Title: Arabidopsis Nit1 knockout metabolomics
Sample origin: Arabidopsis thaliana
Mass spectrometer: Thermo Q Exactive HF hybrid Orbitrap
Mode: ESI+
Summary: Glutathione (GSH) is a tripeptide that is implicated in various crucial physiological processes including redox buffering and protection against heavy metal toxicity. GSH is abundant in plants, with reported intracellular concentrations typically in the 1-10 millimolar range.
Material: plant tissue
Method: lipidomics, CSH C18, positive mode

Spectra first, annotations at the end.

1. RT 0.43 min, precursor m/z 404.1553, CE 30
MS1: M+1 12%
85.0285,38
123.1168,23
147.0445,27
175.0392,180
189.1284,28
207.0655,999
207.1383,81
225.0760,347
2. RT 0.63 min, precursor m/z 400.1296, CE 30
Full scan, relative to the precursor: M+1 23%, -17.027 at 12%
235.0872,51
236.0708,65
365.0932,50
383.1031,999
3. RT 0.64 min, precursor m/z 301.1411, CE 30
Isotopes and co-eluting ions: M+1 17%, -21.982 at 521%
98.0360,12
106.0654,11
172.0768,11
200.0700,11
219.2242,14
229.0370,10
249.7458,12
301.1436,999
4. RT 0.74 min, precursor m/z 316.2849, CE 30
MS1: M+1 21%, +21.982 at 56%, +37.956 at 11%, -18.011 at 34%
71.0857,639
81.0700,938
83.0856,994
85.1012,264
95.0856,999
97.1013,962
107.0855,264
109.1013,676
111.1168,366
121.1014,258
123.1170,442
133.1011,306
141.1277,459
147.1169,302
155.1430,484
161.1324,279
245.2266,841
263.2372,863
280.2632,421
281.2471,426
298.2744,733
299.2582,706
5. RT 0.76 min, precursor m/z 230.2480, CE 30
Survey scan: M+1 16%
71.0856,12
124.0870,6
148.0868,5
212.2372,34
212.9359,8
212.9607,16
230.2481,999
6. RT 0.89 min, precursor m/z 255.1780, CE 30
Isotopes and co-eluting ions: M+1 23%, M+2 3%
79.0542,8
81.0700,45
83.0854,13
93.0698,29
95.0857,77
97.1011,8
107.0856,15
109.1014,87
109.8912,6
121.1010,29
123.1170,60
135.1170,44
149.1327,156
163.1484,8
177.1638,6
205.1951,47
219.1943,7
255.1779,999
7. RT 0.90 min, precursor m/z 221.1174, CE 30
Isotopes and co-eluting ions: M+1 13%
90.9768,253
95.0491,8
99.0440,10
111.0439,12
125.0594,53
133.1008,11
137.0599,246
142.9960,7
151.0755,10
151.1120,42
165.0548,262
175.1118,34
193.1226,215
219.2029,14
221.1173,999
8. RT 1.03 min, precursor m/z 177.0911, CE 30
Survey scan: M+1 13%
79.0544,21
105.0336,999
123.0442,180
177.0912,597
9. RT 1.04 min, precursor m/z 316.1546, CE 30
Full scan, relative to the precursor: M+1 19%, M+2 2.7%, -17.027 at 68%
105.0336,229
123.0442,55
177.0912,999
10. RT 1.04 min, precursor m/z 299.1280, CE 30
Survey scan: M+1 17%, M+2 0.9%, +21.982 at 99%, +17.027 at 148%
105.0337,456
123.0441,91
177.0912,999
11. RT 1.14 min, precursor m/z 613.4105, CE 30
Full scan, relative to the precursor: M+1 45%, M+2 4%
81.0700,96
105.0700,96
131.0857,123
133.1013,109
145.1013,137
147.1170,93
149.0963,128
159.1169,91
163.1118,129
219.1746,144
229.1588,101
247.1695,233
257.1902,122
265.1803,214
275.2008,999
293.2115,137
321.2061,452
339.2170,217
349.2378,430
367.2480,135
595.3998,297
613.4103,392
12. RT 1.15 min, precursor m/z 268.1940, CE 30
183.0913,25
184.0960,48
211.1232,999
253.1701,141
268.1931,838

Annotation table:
1 (404.1553): Ion C17H26NO10+, likely [M+NH4]+ of C17H22O10; structure open. Class: Organooxygen compounds.
Chance of each structure for C17H22O10 [M+NH4]+: Sinapic acid O-glucoside, COc1cc(C=CC(=O)O)cc(OC)c1OC1OC(CO)C(O)C(O)C1O (0.44) | Sinapoylhexoside, COc1cc(C=CC(=O)OC2OC(CO)C(O)C(O)C2O)cc(OC)c1O (0.40) | other (0.16)
Annotated peaks: 175.0392 C10H7O3+ | 207.0655 C11H11O4+ | 207.1383 C13H19O2+ | 225.0760 C11H13O5+
2 (400.1296): Ion formula C23H18N3O4+; adduct and structure open.
Annotated peaks: 235.0872 C15H11N2O+ | 236.0708 C15H10NO2+ | 365.0932 C23H13N2O3+ (loss of H2O + NH3) | 383.1031 C23H15N2O4+ (loss of NH3)
3 (301.1411): Unassigned.
4 (316.2849): Ion formula C18H38NO3+; adduct and structure open.
Annotated peaks: 71.0857 C5H11+ | 81.0700 C6H9+ | 83.0856 C6H11+ | 85.1012 C6H13+ | 95.0856 C7H11+ | 97.1013 C7H13+ | 107.0855 C8H11+ | 109.1013 C8H13+ | 111.1168 C8H15+ | 121.1014 C9H13+ | 123.1170 C9H15+ | 133.1011 C10H13+ | 141.1277 C9H17O+ | 147.1169 C11H15+ | 155.1430 C10H19O+ | 161.1324 C12H17+ | 245.2266 C18H29+ (loss of H9NO3) | 263.2372 C18H31O+ (loss of 2 H2O + NH3) | 280.2632 C18H34NO+ (loss of 2 H2O) | 281.2471 C18H33O2+ (loss of H2O + NH3) | 298.2744 C18H36NO2+ (loss of H2O) | 299.2582 C18H35O3+ (loss of NH3)
5 (230.2480): Ion formula C14H32NO+; adduct and structure open.
Chance of each structure for C14H31NO [M+H]+: 12-(dimethylamino)dodecan-6-ol, CCCCCC(O)CCCCCCN(C)C (0.06) | 1-(dimethylamino)dodecan-2-ol, CCCCCCCCCCC(O)CN(C)C (0.04) | other (0.90)
Annotated peaks: 71.0856 C5H11+ | 212.2372 C14H30N+ (loss of H2O) | 230.2481 precursor
6 (255.1780): Best ion formula, uncertain: C15H27OS+.
Annotated peaks: 79.0542 C6H7+ | 81.0700 C6H9+ | 83.0854 C6H11+ | 93.0698 C7H9+ | 95.0857 C7H11+ | 97.1011 C7H13+ | 107.0856 C8H11+ | 109.1014 C8H13+ | 121.1010 C9H13+ | 123.1170 C9H15+ | 135.1170 C10H15+ | 149.1327 C11H17+ | 163.1484 C12H19+ (loss of C3H8OS) | 177.1638 C13H21+ (loss of C2H6OS) | 205.1951 C15H25+ (loss of H2OS) | 255.1779 precursor
7 (221.1174): Ion C13H17O3+, likely [M+H]+ of C13H16O3; structure open.
Chance of each structure for C13H16O3 [M+H]+: 8-methoxy-2,2-dimethyl-3,4-dihydrochromene-6-carbaldehyde, COc1cc(C=O)cc2c1OC(C)(C)CC2 (0.20) | 7-methoxy-2,2-dimethyl-3,4-dihydrochromene-6-carbaldehyde, COc1cc2c(cc1C=O)CCC(C)(C)O2 (0.04) | 2-hydroxy-4-methoxy-5-(2-methylbut-3-en-2-yl)benzaldehyde, C=CC(C)(C)c1cc(C=O)c(O)cc1OC (0.03) | other (0.73)
Annotated peaks: 111.0439 C6H7O2+ | 125.0594 C7H9O2+ (loss of C6H8O) | 133.1008 C10H13+ (loss of C3H4O3) | 137.0599 C8H9O2+ (loss of C5H8O) | 151.1120 C10H15O+ (loss of C3H2O2) | 165.0548 C9H9O3+ (loss of C4H8) | 175.1118 C12H15O+ (loss of CH2O2) | 193.1226 C12H17O2+ (loss of CO) | 221.1173 precursor
8 (177.0911): Ion formula C11H13O2+; adduct and structure open. Class: Benzene and substituted derivatives.
Annotated peaks: 105.0336 C7H5O+ (loss of C4H8O) | 123.0442 C7H7O2+ (loss of C4H6) | 177.0912 precursor
9 (316.1546): Ion C18H22NO4+, likely [M+NH4]+ of C18H18O4; structure open.
Chance of each structure for C18H18O4 [M+NH4]+: 4-benzoyloxybutyl benzoate, O=C(OCCCCOC(=O)c1ccccc1)c1ccccc1 (0.18) | 3-benzoyloxybutyl benzoate, CC(CCOC(=O)c1ccccc1)OC(=O)c1ccccc1 (0.06) | 3-benzoyloxybutan-2-yl benzoate, CC(OC(=O)c1ccccc1)C(C)OC(=O)c1ccccc1 (0.05) | other (0.71)
Annotated peaks: 105.0336 C7H5O+ | 123.0442 C7H7O2+ | 177.0912 C11H13O2+
10 (299.1280): Ion C18H19O4+, likely [M+H]+ of C18H18O4; structure open.
Chance of each structure for C18H18O4 [M+H]+: 4-benzoyloxybutyl benzoate, O=C(OCCCCOC(=O)c1ccccc1)c1ccccc1 (0.17) | 3-benzoyloxybutyl benzoate, CC(CCOC(=O)c1ccccc1)OC(=O)c1ccccc1 (0.08) | other (0.75)
Annotated peaks: 105.0337 C7H5O+ | 123.0441 C7H7O2+ | 177.0912 C11H13O2+
11 (613.4105): Ion formula C37H57O7+; adduct and structure open.
Annotated peaks: 81.0700 C6H9+ | 105.0700 C8H9+ | 131.0857 C10H11+ | 133.1013 C10H13+ | 145.1013 C11H13+ | 147.1170 C11H15+ | 149.0963 C10H13O+ | 159.1169 C12H15+ | 163.1118 C11H15O+ | 219.1746 C15H23O+ | 229.1588 C16H21O+ | 247.1695 C16H23O2+ | 257.1902 C18H25O+ | 265.1803 C16H25O3+ | 275.2008 C18H27O2+ | 293.2115 C18H29O3+ | 321.2061 C19H29O4+ | 339.2170 C19H31O5+ | 349.2378 C21H33O4+ | 367.2480 C21H35O5+ | 595.3998 C37H55O6+ (loss of H2O) | 613.4103 precursor
12 (268.1940): Unknown.
